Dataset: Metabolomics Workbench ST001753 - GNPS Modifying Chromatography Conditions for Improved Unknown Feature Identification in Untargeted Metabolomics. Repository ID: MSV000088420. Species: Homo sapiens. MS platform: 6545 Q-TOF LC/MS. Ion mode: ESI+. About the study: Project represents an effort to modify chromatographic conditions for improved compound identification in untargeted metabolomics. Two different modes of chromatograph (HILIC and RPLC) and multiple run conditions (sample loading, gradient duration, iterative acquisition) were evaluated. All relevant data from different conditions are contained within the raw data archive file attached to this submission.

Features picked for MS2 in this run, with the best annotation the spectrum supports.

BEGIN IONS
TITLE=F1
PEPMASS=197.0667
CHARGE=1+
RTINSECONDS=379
41.0392 4
42.0338 9
51.9410 5
55.0550 6
56.9640 3
57.0453 49 C2H5N2+
67.0277 2
67.0541 4
70.0650 2
74.0673 5
84.0405 4
84.0523 2
84.0817 3
95.0596 5
96.0797 3
97.0420 3
111.0504 4
112.0505 18 C4H6N3O+ (C3H3NO2 lost)
122.0254 3
123.0894 3
138.0517 4
139.1295 4
140.0444 4 C5H6N3O2+ (C2H3NO lost)
142.0609 24 C5H8N3O2+ (C2HNO lost)
145.0150 2
150.9850 3
151.0389 2
154.0243 3
154.0614 6
164.9020 4
169.0714 100 C6H9N4O2+ (CO lost)
179.0766 2
182.0429 3
197.0662 64 C7H9N4O3+ precursor
END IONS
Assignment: Formula C7H8N4O3, ion [M+H]+. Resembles 1,3-dimethyluric acid (O=c1c2[nH]c(=O)[nH]c2n(C)c(=O)n1C) but not peak for peak; possibly an isomer. Belongs to Organoheterocyclic compounds > Imidazopyrimidines.

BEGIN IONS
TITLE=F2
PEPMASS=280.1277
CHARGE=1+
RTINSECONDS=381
43.0182 3
44.0507 9
60.0453 5
70.0299 7
72.0815 2 C4H10N+
84.0792 2
86.0964 5 C5H12N+
87.0559 49 C3H7N2O+
91.0538 16 C7H7+
98.0247 4
104.1082 14
107.0489 10 C7H7O+
120.0808 47 C8H10N+
128.0487 2
130.0652 5 C9H8N+
131.0482 15 C9H7O+
141.0264 3
146.0916 3
147.0928 6
149.0621 4
157.0658 6
166.0866 24 C9H12NO2+
172.0745 15 C11H10NO+
175.0862 95 C10H11N2O+
182.0596 9 C12H8NO+ (CH10N2O3 lost)
196.0023 3
197.1627 3
200.0704 100 C12H10NO2+ (CH8N2O2 lost)
201.0704 3
203.0844 2
207.1172 3
217.0920 3
221.0197 20
221.0913 16 C11H13N2O3+ (C2H5NO lost)
234.1223 4 C12H16N3O2+ (CH2O2 lost)
246.0753 26
END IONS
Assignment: Tentative: asparaginyl-phenylalanine (C13H17N3O4, [M+H]+), NC(=O)CC(N)C(=O)NC(Cc1ccccc1)C(=O)O, or a close isomer. Compound class: Carboxylic acids and derivatives.

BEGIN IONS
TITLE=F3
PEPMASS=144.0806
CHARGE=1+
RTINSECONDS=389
66.0345 1
77.0389 2 C6H5+ (C4H5N lost)
89.0387 1
91.0544 6 C7H7+ (C3H3N lost)
103.0544 2 C8H7+ (C2H3N lost)
115.0543 13 C9H7+ (CH3N lost)
116.0537 4
117.0698 33 C9H9+ (HCN lost)
118.0641 2 C8H8N+ (C2H2 lost)
127.0541 17 C10H7+ (NH3 lost)
128.0498 4 C9H6N+ (CH4 lost)
128.0603 3
129.0570 1
142.0650 2
144.0807 100 C10H10N+ precursor
END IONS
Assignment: Ion formula C10H10N+; adduct and structure open. May be an in-source fragment.

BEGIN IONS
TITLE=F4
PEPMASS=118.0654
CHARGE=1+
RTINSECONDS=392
65.0389 3
91.0546 100 C7H7+ (HCN lost)
118.0655 86 C8H8N+ precursor
END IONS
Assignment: Ion formula C8H8N+; adduct and structure open. Class: Indoles and derivatives.

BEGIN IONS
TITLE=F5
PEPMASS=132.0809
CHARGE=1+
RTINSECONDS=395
77.0389 5 C6H5+ (C3H5N lost)
79.0544 4
91.0544 5 C7H7+ (C2H3N lost)
93.0576 4
103.0545 3
104.0497 2
105.0700 18 C8H9+ (HCN lost)
115.0546 40 C9H7+ (NH3 lost)
117.0579 100 C8H7N+•
130.0652 10
132.0810 77 C9H10N+ precursor
END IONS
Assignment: Ion formula C9H10N+; adduct and structure open.

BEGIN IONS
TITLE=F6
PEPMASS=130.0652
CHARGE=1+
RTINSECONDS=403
41.0389 1
51.0227 1 C4H3+ (C5H5N lost)
56.9418 1
72.9366 1
77.0387 17 C6H5+ (C3H3N lost)
84.0809 1
102.0457 2
103.0542 21 C8H7+ (HCN lost)
128.0495 5
130.0650 100 C9H8N+ precursor
END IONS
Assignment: Ion formula C9H8N+; adduct and structure open.

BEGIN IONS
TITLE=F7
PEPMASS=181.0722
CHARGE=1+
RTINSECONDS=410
42.0344 18
56.0500 2
67.0295 8 C3H3N2+
69.0450 11 C3H5N2+
83.0606 9 C4H7N2+ (C3H2N2O2 lost)
96.0559 3
108.0557 13 C5H6N3+ (C2H3NO2 lost)
110.0713 29 C5H8N3+ (C2HNO2 lost)
113.0347 6 C4H5N2O2+ (C3H4N2 lost)
122.0588 5
123.0426 2
135.0663 9 C6H7N4+ (CH2O2 lost)
137.0819 11 C6H9N4+ (CO2 lost)
138.0662 100 C6H8N3O+ (HNCO lost)
163.0609 21 C7H7N4O+ (H2O lost)
181.0715 61 C7H9N4O2+ precursor
END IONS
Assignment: Neutral formula C7H8N4O2 ([M+H]+); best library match Theobromine, SMILES n1cn(C)c2c(=O)[nH]c(=O)n(C)c12. No standard was run, so an isomer is possible. Class: Organoheterocyclic compounds / Imidazopyrimidines.

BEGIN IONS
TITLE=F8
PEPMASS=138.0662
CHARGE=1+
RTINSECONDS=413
42.0344 100 C2H4N+ (C4H4N2O lost)
54.0344 3
56.0500 15 C3H6N+ (C3H2N2O lost)
68.0369 6
69.0449 21 C3H5N2+ (C3H3NO lost)
81.0448 7 C4H5N2+ (C2H3NO lost)
82.0529 3
83.0607 30 C4H7N2+ (C2HNO lost)
109.0395 6 C5H5N2O+ (CH3N lost)
110.0711 14 C5H8N3+ (CO lost)
123.0426 23 C5H5N3O+•
138.0658 10 C6H8N3O+ precursor
END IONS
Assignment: Ion formula C6H8N3O+; adduct and structure open. May be an in-source fragment. May be an in-source fragment of F7.

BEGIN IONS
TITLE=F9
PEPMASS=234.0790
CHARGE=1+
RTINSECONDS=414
42.0340 29 C2H4N+
43.0183 5 C2H3O+
57.0715 4
58.9956 63 C2H3S+
74.0245 11
76.0209 10 C2H6NS+
82.0523 4
82.0739 7
84.0807 100 C5H10N+
86.0060 13 C3H4NS+
86.9895 57 C3H3OS+
88.0399 42 C3H6NO2+
93.9386 4
99.0257 12 C5H7S+
104.1064 4
105.0015 19
108.0831 3
120.0812 3
130.0860 40 C6H12NO2+
131.9753 3
132.0126 7
136.0460 7
136.0589 5
142.0681 75 C7H12NS+ (C2H4O4 lost)
143.0692 3
145.0483 4
146.0299 6
148.9676 9
163.9885 4
170.0623 6 C8H12NOS+ (CH2O2 + H2O lost)
173.9826 4
174.0242 6
186.1272 7
188.0731 63 C8H14NO2S+ (CH2O2 lost)
191.0704 3
216.0671 5
END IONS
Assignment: Ion C9H16NO4S+, likely [M+H]+ of C9H15NO4S; structure open. Class: Carboxylic acids and derivatives.
Possible structures for C9H15NO4S [M+H]+ (probability): CC(C)CC1(C(=O)O)NC(C(=O)O)CS1 (in silico), p=17% | CC(C)CC1NC(C(=O)O)C(C(=O)O)S1 (in silico), p=4% | something else, p=79%

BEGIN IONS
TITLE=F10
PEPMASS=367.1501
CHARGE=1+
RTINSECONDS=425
85.0285 9 C4H5O2+
130.0644 15 C9H8N+
131.0337 6
132.0803 14 C9H10N+
144.0803 19 C10H10N+
146.0596 17 C9H8NO+
156.0802 26 C11H10N+
168.0797 8 C12H10N+
170.0598 4 C11H8NO+
172.0611 5
183.0911 7 C12H11N2+
186.0901 4 C12H12NO+
188.0699 91 C11H10NO2+
189.0727 5
202.0846 16
205.0966 5
210.0902 4 C14H12NO+
218.0653 21 C8H12NO6+
229.0965 100 C13H13N2O2+
230.0802 8 C13H12NO3+
230.0968 7
240.1008 7 C15H14NO2+
247.1059 4
254.0803 6
258.1115 27 C15H16NO3+
271.1064 8
276.1219 33 C15H18NO4+ (C2H5NO3 lost)
283.1063 4
296.0907 7
303.1331 14 C16H19N2O4+ (CH2O2 + H2O lost)
313.1171 5
314.1010 7 C17H16NO5+ (2 H2O + NH3 lost)
331.1283 18
332.1121 69 C17H18NO6+ (H2O + NH3 lost)
333.1146 4
349.1381 29
END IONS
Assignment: C17H22N2O7, [M+H]+: 1-beta-D-Glucopyranosyl-L-tryptophan or an isomer (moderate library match). NC(Cc1cn(C2OC(CO)C(O)C(O)C2O)c2ccccc12)C(=O)O. Class: Nucleoside and nucleotide analogues.

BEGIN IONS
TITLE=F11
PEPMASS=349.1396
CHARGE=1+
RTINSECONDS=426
45.0341 4 C2H5O+
57.0338 4 C3H5O+
69.0340 4 C4H5O+
85.0284 17 C4H5O2+
103.0389 5 C4H7O3+
130.0648 26 C9H8N+
131.0334 7 C5H7O4+
132.0807 13 C9H10N+
144.0802 34 C10H10N+
146.0596 26 C9H8NO+
156.0803 36 C11H10N+
168.0807 12 C12H10N+
170.0596 7 C11H8NO+
172.0604 8 C7H10NO4+
183.0904 10 C12H11N2+
184.0751 5 C12H10NO+
186.0894 5
188.0699 100 C11H10NO2+
198.0908 4
202.0845 22
210.0903 5 C14H12NO+
212.0690 6
218.0651 17 C8H12NO6+
229.0960 61 C13H13N2O2+
230.0816 15 C13H12NO3+
240.1010 7 C15H14NO2+
258.1112 29 C15H16NO3+ (C2H5NO3 lost)
271.1070 7 C15H15N2O3+ (C2H6O3 lost)
276.1218 23 C15H18NO4+ (C2H3NO2 lost)
296.0907 8 C17H14NO4+ (2 H2O + NH3 lost)
303.1316 9
314.1011 7 C17H16NO5+ (H2O + NH3 lost)
331.1284 8 C17H19N2O5+ (H2O lost)
332.1113 61 C17H18NO6+ (NH3 lost)
333.1138 5
349.1375 8 C17H21N2O6+ precursor
END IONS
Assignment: Ion formula C17H21N2O6+; adduct and structure open. Co-elutes with F10, which gives this ion as a fragment: possibly formed in the source.

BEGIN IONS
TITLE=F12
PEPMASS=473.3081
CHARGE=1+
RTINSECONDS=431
72.0800 4 C4H10N+
84.0785 3
86.0966 8 C5H12N+
110.0702 3 C5H8N3+
129.1027 4 C6H13N2O+
130.0851 4 C6H12NO2+
147.1121 12 C6H15N2O2+
156.0750 3
175.0345 2
180.1012 2 C10H14NO2+
186.1240 2
203.0936 2
211.1060 2
227.1021 2 C10H15N2O4+
228.1326 45 C8H16N6O2+•
228.1650 8
246.1801 21 C11H24N3O3+
272.1263 2
282.1767 3 C9H24N5O5+
296.1964 3 C15H26N3O3+
315.9843 1
318.1773 3 C12H24N5O5+
320.9224 1
327.2011 9 C15H27N4O4+
328.2056 3
334.0760 1
343.1947 3
360.2233 5 C15H30N5O5+
371.1905 2 C16H27N4O6+
378.7184 2
385.1229 5
392.9456 1
403.4483 3
439.2445 2
456.2781 2
473.3065 100 C21H41N6O6+ precursor
END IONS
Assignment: Ion C21H41N6O6+, likely [M+H]+ of C21H40N6O6; structure open. Class: Polypeptides.
Possible structures for C21H40N6O6 [M+H]+ (probability): CCC(C)C(N)C(=O)NC(CC(N)=O)C(=O)NC(C(=O)NC(CCCCN)C(=O)O)C(C)C (in silico), p=17% | something else, p=83%

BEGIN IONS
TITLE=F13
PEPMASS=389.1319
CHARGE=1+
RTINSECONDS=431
83.0103 1
96.0057 4 C2H3NNaO2+
128.9983 1
138.0144 1
143.0308 5 C4H8NaO4+
149.0824 1
168.0637 1
178.0635 3
181.0732 1
182.0576 6 C10H9NNaO+
183.0587 1
196.0719 3 C11H11NNaO+
201.0583 2
202.0680 10 C6H13NNaO5+
207.0903 1
210.0520 10 C11H9NNaO2+
214.0651 1
224.0497 2
225.0975 1
227.0786 16 C11H12N2NaO2+
239.0774 1
258.0554 3
259.0147 1
261.0970 1
269.0887 34 C13H14N2NaO3+
270.0909 1
273.0919 1
291.1091 3
299.0984 2 C14H16N2NaO4+ (C3H6O3 lost)
309.1201 9 C16H18N2NaO3+ (CH4O4 lost)
327.1300 5 C16H20N2NaO4+ (CH2O3 lost)
345.1414 3 C16H22N2NaO5+ (CO2 lost)
353.1107 3
354.1069 1
371.1194 10 C17H20N2NaO6+ (H2O lost)
389.1310 100 C17H22N2NaO7+ precursor
END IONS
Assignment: Ion C17H22N2NaO7+, likely [M+Na]+ of C17H22N2O7; structure open.
Possible structures for C17H22N2O7 [M+Na]+ (probability): O=CC(NC(Cc1c[nH]c2ccccc12)C(=O)O)C(O)C(O)C(O)CO (in silico), p=12% | O=C(O)C(CC1=C2C=CC=CC2N=C1)NCC1(O)OCC(O)C(O)C1O, p=10% | O=C(O)C(Cc1c[nH]c2ccccc12)NCC(=O)C(O)C(O)C(O)CO, p=3% | something else, p=75%

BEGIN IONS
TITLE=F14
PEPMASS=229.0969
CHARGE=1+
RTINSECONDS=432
98.9872 4
128.0595 3
129.0701 9 C10H9+
144.0793 6
156.0805 100 C11H10N+ (C2H3NO2 lost)
166.0652 5 C12H8N+ (CH5NO2 lost)
167.0720 3
168.0798 37 C12H10N+ (CH3NO2 lost)
169.0750 9 C11H9N2+ (C2H4O2 lost)
170.0823 3
183.0914 74 C12H11N2+ (CH2O2 lost)
184.0909 2
185.1073 9 C12H13N2+ (CO2 lost)
211.0851 3
229.0965 19 C13H13N2O2+ precursor
END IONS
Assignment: Ion C13H13N2O2+, likely [M+H]+ of C13H12N2O2; structure open.
Possible structures for C13H12N2O2 [M+H]+ (probability): CC1=NC(C(=O)O)Cc2c1[nH]c1ccccc21, p=28% | 1,2,3,4-tetrahydroazepino[4,5-b]indole-2-carboxylic acid, O=C(O)C1CC2=c3ccccc3=NC2=CCN1, p=20% | 1,2,5,6-tetrahydroazepino[4,5-b]indole-5-carboxylic acid, O=C(O)C1C=NCCc2c1[nH]c1ccccc21, p=5% | something else, p=47%

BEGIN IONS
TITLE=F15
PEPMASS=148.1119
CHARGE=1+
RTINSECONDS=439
42.0343 10 C2H4N+
43.0548 3
56.0500 38 C3H6N+ (C7H8 lost)
70.0655 20 C4H8N+ (C6H6 lost)
91.0543 39 C7H7+ (C3H7N lost)
104.0610 3
105.0708 2
115.0543 63
116.0615 10
117.0698 91 C9H9+ (CH5N lost)
118.0650 4 C8H8N+ (C2H6 lost)
132.0805 26 C9H10N+ (CH4 lost)
133.0884 100
148.1116 91 C10H14N+ precursor
END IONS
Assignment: Ion formula C10H14N+; adduct and structure open.

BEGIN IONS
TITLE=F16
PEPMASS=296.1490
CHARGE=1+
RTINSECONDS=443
60.0814 15 C3H10N+
85.0288 100 C4H5O2+
107.0496 11 C7H7O+
144.1016 3
237.0762 8 C12H13O5+ (C3H9N lost)
296.1489 14 C15H22NO5+ precursor
END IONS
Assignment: Ion formula C15H22NO5+; adduct and structure open. Class: Fatty Acyls.
Possible structures for C15H21NO5 [M+H]+ (probability): 4-hydroxyphenylacetoylcarnitine, C[N+](C)(C)CC(CC(=O)[O-])OC(=O)Cc1ccc(O)cc1, p=28% | C[N+](C)(C)CC(CC(=O)[O-])OC(=O)Cc1cccc(O)c1 (in silico), p=3% | something else, p=69%

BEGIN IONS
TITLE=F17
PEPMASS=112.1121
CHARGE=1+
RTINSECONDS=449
41.0394 100 C3H5+ (C4H9N lost)
42.0345 11 C2H4N+ (C5H10 lost)
43.0422 4
43.0551 11 C3H7+ (C4H7N lost)
44.0136 4
44.0508 15
53.0396 4
55.0182 4
55.0545 22 C4H7+ (C3H7N lost)
55.9345 8
56.0500 83 C3H6N+ (C4H8 lost)
56.9407 2
57.0701 3
65.0365 2
67.0550 32 C5H7+ (C2H7N lost)
68.0497 3
69.0578 11
69.0701 48 C5H9+ (C2H5N lost)
70.0669 10
70.9411 13
70.9576 10
70.9805 3
71.9292 16
78.0352 2
81.9380 11
82.0672 7
84.0811 14 C5H10N+ (C2H4 lost)
94.0647 6
95.0236 4
95.0491 4
95.0856 19 C7H11+ (NH3 lost)
96.0448 3
97.0511 4
112.1121 13 C7H14N+ precursor
END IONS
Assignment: Ion formula C7H14N+; adduct and structure open. Another ion of the same compound would help confirm this.

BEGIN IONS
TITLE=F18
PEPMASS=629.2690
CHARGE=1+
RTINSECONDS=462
83.0612 1
110.0715 5 C5H8N3+
159.0915 2 C10H11N2+
165.0770 1 C7H9N4O+
195.0859 1 C7H15O6+
288.1317 1
296.1496 8
297.1507 1
306.1207 3
316.1284 3
324.1443 25
325.1474 1
435.1778 3
453.1867 8
454.1936 1
474.1987 1
475.1788 1
492.2067 3 C22H30N5O8+
540.2156 3
593.2390 1
611.2556 5 C28H35N8O8+ (H2O lost)
629.2669 100 C28H37N8O9+ precursor
END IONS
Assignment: Ion C28H37N8O9+, likely [M+H]+ of C28H36N8O9; structure open. Class: Polypeptides.
Possible structures for C28H36N8O9 [M+H]+ (probability): CC(NC(=O)C(CO)NC(=O)C(CCC(=O)O)NC(=O)C(Cc1c[nH]c2ccccc12)NC(=O)C(N)Cc1cnc[nH]1)C(=O)O (in silico), p=22% | something else, p=78%
